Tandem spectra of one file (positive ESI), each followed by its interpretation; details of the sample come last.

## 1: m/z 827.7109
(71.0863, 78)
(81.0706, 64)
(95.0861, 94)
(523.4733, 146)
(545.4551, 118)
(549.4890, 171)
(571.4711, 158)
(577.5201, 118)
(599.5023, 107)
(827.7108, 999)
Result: Ion C51H96NaO6+, likely [M+Na]+ of C51H96O6; structure open. Likely class: Glycerolipids. Confidence 0.93. RT 20.8 min. CE 27.5.
Peak assignments: m/z 71.0863 C5H11+; m/z 81.0706 C6H9+; m/z 95.0861 C7H11+; m/z 545.4551 C33H62NaO4+; m/z 571.4711 C35H64NaO4+; m/z 599.5023 C37H68NaO4+; m/z 827.7108 C51H96NaO6+ precursor

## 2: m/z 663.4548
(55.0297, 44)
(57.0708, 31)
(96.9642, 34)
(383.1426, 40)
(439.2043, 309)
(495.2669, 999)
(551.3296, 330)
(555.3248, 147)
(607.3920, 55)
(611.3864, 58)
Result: Level 2: Tris(2,4-di-tert-butylphenyl)phosphate | C42H63O4P | [M+H]+ | CC(C)(C)c1ccc(OP(=O)(Oc2ccc(C(C)(C)C)cc2C(C)(C)C)Oc2ccc(C(C)(C)C)cc2C(C)(C)C)c(C(C)(C)C)c1. RT 20.8 min. CE 27.5.
Peak assignments: m/z 383.1426 C22H24O4P+; m/z 439.2043 C26H32O4P+; m/z 495.2669 C30H40O4P+; m/z 551.3296 C34H48O4P+; m/z 607.3920 C38H56O4P+

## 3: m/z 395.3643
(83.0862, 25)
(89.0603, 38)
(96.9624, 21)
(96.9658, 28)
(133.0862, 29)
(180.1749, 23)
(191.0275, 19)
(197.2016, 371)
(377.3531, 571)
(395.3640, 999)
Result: Tentative composition C24H47N2O2+. Confidence 0.78. RT 20.8 min. CE 27.5.
Peak assignments: m/z 83.0862 C6H11+; m/z 197.2016 C12H25N2+; m/z 377.3531 C24H45N2O+; m/z 395.3640 C24H47N2O2+ precursor

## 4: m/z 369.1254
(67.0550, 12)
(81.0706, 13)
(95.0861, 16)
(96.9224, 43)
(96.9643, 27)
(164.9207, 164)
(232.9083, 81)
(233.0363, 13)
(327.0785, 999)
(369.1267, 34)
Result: Ion C21H22O4P+, likely [M+H]+ of C21H21O4P; structure open. Confidence 0.97. RT 20.8 min. CE 27.5.
Peak assignments: m/z 327.0785 C18H16O4P+; m/z 369.1267 C21H22O4P+ precursor
Possible structures for C21H21O4P [M+H]+ (probability): 2-Isopropylphenyl diphenyl phosphate, CC(C)c1ccccc1OP(=O)(Oc1ccccc1)Oc1ccccc1, p=0.24; diphenyl (4-propan-2-ylphenyl) phosphate, CC(C)c1ccc(OP(=O)(Oc2ccccc2)Oc2ccccc2)cc1, p=0.07; none of these, p=0.69

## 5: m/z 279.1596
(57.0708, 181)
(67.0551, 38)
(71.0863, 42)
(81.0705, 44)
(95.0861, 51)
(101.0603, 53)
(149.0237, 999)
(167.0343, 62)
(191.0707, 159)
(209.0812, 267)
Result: Ion C16H23O4+, likely [M+H]+ of C16H22O4; structure open. Likely class: Benzene and substituted derivatives. Confidence 0.97. RT 20.8 min. CE 27.5.
Peak assignments: m/z 57.0708 C4H9+; m/z 71.0863 C5H11+; m/z 81.0705 C6H9+; m/z 95.0861 C7H11+; m/z 101.0603 C5H9O2+; m/z 149.0237 C8H5O3+; m/z 167.0343 C8H7O4+; m/z 191.0707 C11H11O3+; m/z 209.0812 C11H13O4+
Possible structures for C16H22O4 [M+H]+ (probability): 2-O-pentan-2-yl 1-O-propyl benzene-1,2-dicarboxylate, CCCOC(=O)c1ccccc1C(=O)OC(C)CCC, p=0.06; Dibutyl phthalate, CCCCOC(=O)c1ccccc1C(=O)OCCCC, p=0.04; Diisobutyl phthalate, CC(C)COC(=O)c1ccccc1C(=O)OCC(C)C, p=0.03; none of these, p=0.87

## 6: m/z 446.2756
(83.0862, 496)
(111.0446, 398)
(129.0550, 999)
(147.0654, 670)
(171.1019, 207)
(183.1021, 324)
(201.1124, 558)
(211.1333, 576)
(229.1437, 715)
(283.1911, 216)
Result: Composition C22H40NO8+; not identified further. Confidence 0.92. RT 20.9 min. CE 27.5.
Peak assignments: m/z 83.0862 C6H11+; m/z 111.0446 C6H7O2+; m/z 129.0550 C6H9O3+; m/z 147.0654 C6H11O4+; m/z 171.1019 C9H15O3+; m/z 183.1021 C10H15O3+; m/z 201.1124 C10H17O4+; m/z 211.1333 C12H19O3+; m/z 229.1437 C12H21O4+; m/z 283.1911 C16H27O4+

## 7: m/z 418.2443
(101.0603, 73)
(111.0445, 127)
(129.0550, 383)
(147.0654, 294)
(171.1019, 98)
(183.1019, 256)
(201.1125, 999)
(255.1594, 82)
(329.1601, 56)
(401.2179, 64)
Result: Composition C20H36NO8+; not identified further. Confidence 1.00. RT 20.9 min. CE 27.5.
Peak assignments: m/z 101.0603 C5H9O2+; m/z 111.0445 C6H7O2+; m/z 129.0550 C6H9O3+; m/z 147.0654 C6H11O4+; m/z 171.1019 C9H15O3+; m/z 183.1019 C10H15O3+; m/z 201.1125 C10H17O4+; m/z 255.1594 C14H23O4+; m/z 329.1601 C16H25O7+; m/z 401.2179 C20H33O8+

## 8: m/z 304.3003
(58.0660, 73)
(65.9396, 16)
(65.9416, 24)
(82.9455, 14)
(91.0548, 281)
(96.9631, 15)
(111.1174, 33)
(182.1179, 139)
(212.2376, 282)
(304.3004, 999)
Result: Benzododecinium, CCCCCCCCCCCC[N+](C)(C)Cc1ccccc1 or a close isomer (C21H38N, [M]+). Confidence 0.99. RT 20.9 min. CE 27.5.
Peak assignments: m/z 58.0660 C3H8N+; m/z 91.0548 C7H7+; m/z 111.1174 C8H15+; m/z 212.2376 C14H30N+; m/z 304.3004 C21H38N+ precursor
Possible structures for C21H38N [M]+ (probability): Benzododecinium, CCCCCCCCCCCC[N+](C)(C)Cc1ccccc1, p=0.99; none of these, p=0.01

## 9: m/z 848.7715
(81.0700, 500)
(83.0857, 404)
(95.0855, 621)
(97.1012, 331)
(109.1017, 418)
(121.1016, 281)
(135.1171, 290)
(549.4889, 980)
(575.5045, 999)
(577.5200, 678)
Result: triacylglycerol; TG 50:2; C53H98O6; [M+NH4]+. RT 20.9 min. CE 27.5.
Peak assignments: m/z 81.0700 C6H9+; m/z 83.0857 C6H11+; m/z 95.0855 C7H11+; m/z 97.1012 C7H13+; m/z 109.1017 C8H13+; m/z 121.1016 C9H13+; m/z 135.1171 C10H15+; m/z 549.4889 C35H65O4+; m/z 575.5045 C37H67O4+; m/z 577.5200 C37H69O4+

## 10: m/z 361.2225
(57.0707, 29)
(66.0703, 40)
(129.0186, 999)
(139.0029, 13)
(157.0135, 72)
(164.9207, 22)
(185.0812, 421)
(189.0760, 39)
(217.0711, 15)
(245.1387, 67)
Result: C18H32O7, seen as [M+H]+. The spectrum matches Tributyl citrate, CCCCOC(=O)CC(O)(CC(=O)OCCCC)C(=O)OCCCC (MSI level 2). RT 20.9 min. CE 27.5.
Peak assignments: m/z 57.0707 C4H9+ (piece *CCCC); m/z 129.0186 C5H5O4+; m/z 157.0135 C6H5O5+; m/z 185.0812 C9H13O4+

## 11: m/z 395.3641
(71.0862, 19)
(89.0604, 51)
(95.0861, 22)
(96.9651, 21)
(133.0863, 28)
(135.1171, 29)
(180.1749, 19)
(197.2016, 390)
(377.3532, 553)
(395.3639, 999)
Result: Tentative composition C24H47N2O2+. Confidence 0.78. RT 21.0 min. CE 27.5.
Peak assignments: m/z 135.1171 C10H15+; m/z 197.2016 C12H25N2+; m/z 377.3532 C24H45N2O+; m/z 395.3639 C24H47N2O2+ precursor

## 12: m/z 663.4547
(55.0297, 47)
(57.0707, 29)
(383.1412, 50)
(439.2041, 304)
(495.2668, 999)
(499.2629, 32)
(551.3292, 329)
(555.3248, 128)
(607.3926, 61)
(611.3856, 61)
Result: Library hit: Tris(2,4-di-tert-butylphenyl)phosphate; C42H63O4P; [M+H]+; CC(C)(C)c1ccc(OP(=O)(Oc2ccc(C(C)(C)C)cc2C(C)(C)C)Oc2ccc(C(C)(C)C)cc2C(C)(C)C)c(C(C)(C)C)c1. RT 21.0 min. CE 27.5.
Peak assignments: m/z 383.1412 C22H24O4P+; m/z 439.2041 C26H32O4P+; m/z 495.2668 C30H40O4P+; m/z 551.3292 C34H48O4P+; m/z 607.3926 C38H56O4P+

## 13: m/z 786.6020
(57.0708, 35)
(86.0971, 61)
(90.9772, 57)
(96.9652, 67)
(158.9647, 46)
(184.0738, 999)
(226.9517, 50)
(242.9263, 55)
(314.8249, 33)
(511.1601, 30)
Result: Level 3: PC 36:2 | C44H84NO8P | [M+H]+. RT 21.0 min. CE 27.5.
Peak assignments: m/z 86.0971 C5H12N+; m/z 184.0738 C5H15NO4P+

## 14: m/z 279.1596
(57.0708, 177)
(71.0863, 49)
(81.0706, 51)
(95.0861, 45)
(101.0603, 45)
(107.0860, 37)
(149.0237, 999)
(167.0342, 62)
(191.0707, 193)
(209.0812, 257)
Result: Ion C16H23O4+, likely [M+H]+ of C16H22O4; structure open. Likely class: Benzene and substituted derivatives. Confidence 0.97. RT 21.0 min. CE 27.5.
Peak assignments: m/z 57.0708 C4H9+; m/z 71.0863 C5H11+; m/z 81.0706 C6H9+; m/z 95.0861 C7H11+; m/z 101.0603 C5H9O2+; m/z 149.0237 C8H5O3+; m/z 167.0342 C8H7O4+; m/z 191.0707 C11H11O3+; m/z 209.0812 C11H13O4+
Possible structures for C16H22O4 [M+H]+ (probability): 2-O-pentan-2-yl 1-O-propyl benzene-1,2-dicarboxylate, CCCOC(=O)c1ccccc1C(=O)OC(C)CCC, p=0.06; Dibutyl phthalate, CCCCOC(=O)c1ccccc1C(=O)OCCCC, p=0.04; Diisobutyl phthalate, CC(C)COC(=O)c1ccccc1C(=O)OCC(C)C, p=0.03; none of these, p=0.87

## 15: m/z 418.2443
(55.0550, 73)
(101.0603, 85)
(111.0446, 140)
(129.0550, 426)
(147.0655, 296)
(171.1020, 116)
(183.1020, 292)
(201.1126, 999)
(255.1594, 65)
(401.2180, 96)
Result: Composition C20H36NO8+; not identified further. Confidence 1.00. RT 21.0 min. CE 27.5.
Peak assignments: m/z 55.0550 C4H7+; m/z 101.0603 C5H9O2+; m/z 111.0446 C6H7O2+; m/z 129.0550 C6H9O3+; m/z 147.0655 C6H11O4+; m/z 171.1020 C9H15O3+; m/z 183.1020 C10H15O3+; m/z 201.1126 C10H17O4+; m/z 255.1594 C14H23O4+; m/z 401.2180 C20H33O8+

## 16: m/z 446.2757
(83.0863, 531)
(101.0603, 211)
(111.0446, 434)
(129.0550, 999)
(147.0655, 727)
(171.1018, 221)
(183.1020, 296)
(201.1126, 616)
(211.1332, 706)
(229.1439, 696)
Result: Composition C22H40NO8+; not identified further. Confidence 0.92. RT 21.0 min. CE 27.5.
Peak assignments: m/z 83.0863 C6H11+; m/z 101.0603 C5H9O2+; m/z 111.0446 C6H7O2+; m/z 129.0550 C6H9O3+; m/z 147.0655 C6H11O4+; m/z 171.1018 C9H15O3+; m/z 183.1020 C10H15O3+; m/z 201.1126 C10H17O4+; m/z 211.1332 C12H19O3+; m/z 229.1439 C12H21O4+

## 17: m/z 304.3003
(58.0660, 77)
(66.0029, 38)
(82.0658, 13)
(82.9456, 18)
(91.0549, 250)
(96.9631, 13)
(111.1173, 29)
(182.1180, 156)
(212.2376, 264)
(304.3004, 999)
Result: Benzododecinium, CCCCCCCCCCCC[N+](C)(C)Cc1ccccc1 or a close isomer (C21H38N, [M]+). Likely class: Benzene and substituted derivatives. Confidence 0.99. RT 21.0 min. CE 27.5.
Peak assignments: m/z 58.0660 C3H8N+; m/z 82.0658 C5H8N+; m/z 91.0549 C7H7+; m/z 111.1173 C8H15+; m/z 212.2376 C14H30N+; m/z 304.3004 C21H38N+ precursor
Possible structures for C21H38N [M]+ (probability): Benzododecinium, CCCCCCCCCCCC[N+](C)(C)Cc1ccccc1, p=0.99; none of these, p=0.01

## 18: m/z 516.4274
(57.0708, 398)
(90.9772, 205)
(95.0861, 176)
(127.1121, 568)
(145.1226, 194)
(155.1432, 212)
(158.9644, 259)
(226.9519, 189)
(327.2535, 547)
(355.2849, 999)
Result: Ion C29H58NO6+, likely [M+NH4]+ of C29H54O6; structure open. Likely class: Glycerolipids. Confidence 0.97. RT 21.1 min. CE 27.5.
Peak assignments: m/z 57.0708 C4H9+; m/z 95.0861 C7H11+; m/z 127.1121 C8H15O+; m/z 145.1226 C8H17O2+; m/z 155.1432 C10H19O+; m/z 327.2535 C19H35O4+; m/z 355.2849 C21H39O4+

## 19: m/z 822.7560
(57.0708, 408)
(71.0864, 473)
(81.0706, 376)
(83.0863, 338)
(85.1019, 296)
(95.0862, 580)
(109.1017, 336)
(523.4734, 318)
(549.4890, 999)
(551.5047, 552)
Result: [M+NH4]+ of TG 48:1, C51H96O6 (rule-based lipid annotation). RT 21.1 min. CE 27.5.
Peak assignments: m/z 57.0708 C4H9+; m/z 71.0864 C5H11+; m/z 81.0706 C6H9+; m/z 83.0863 C6H11+; m/z 85.1019 C6H13+; m/z 95.0862 C7H11+; m/z 109.1017 C8H13+; m/z 523.4734 C33H63O4+; m/z 549.4890 C35H65O4+; m/z 551.5047 C35H67O4+

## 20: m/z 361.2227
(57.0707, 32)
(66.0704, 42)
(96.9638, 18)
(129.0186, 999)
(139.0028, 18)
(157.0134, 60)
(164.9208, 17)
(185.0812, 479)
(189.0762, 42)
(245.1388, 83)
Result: Tributyl citrate, C18H32O7, [M+H]+, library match (level 2). SMILES CCCCOC(=O)CC(O)(CC(=O)OCCCC)C(=O)OCCCC. RT 21.1 min. CE 27.5.
Peak assignments: m/z 57.0707 C4H9+ (piece *CCCC); m/z 129.0186 C5H5O4+; m/z 157.0134 C6H5O5+; m/z 185.0812 C9H13O4+

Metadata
Source: Homo sapiens
Acquired on: Thermo Q Exactive Orbitrap
Study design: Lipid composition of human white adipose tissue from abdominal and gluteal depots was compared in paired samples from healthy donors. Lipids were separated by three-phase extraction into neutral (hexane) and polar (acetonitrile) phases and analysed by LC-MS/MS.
Material: adipose tissue
Extract: acetonitrile phase (polar lipids)
Clinical group: healthy
Sample metadata: sample source: Abdominal WAT; extraction phase: ACN
Project: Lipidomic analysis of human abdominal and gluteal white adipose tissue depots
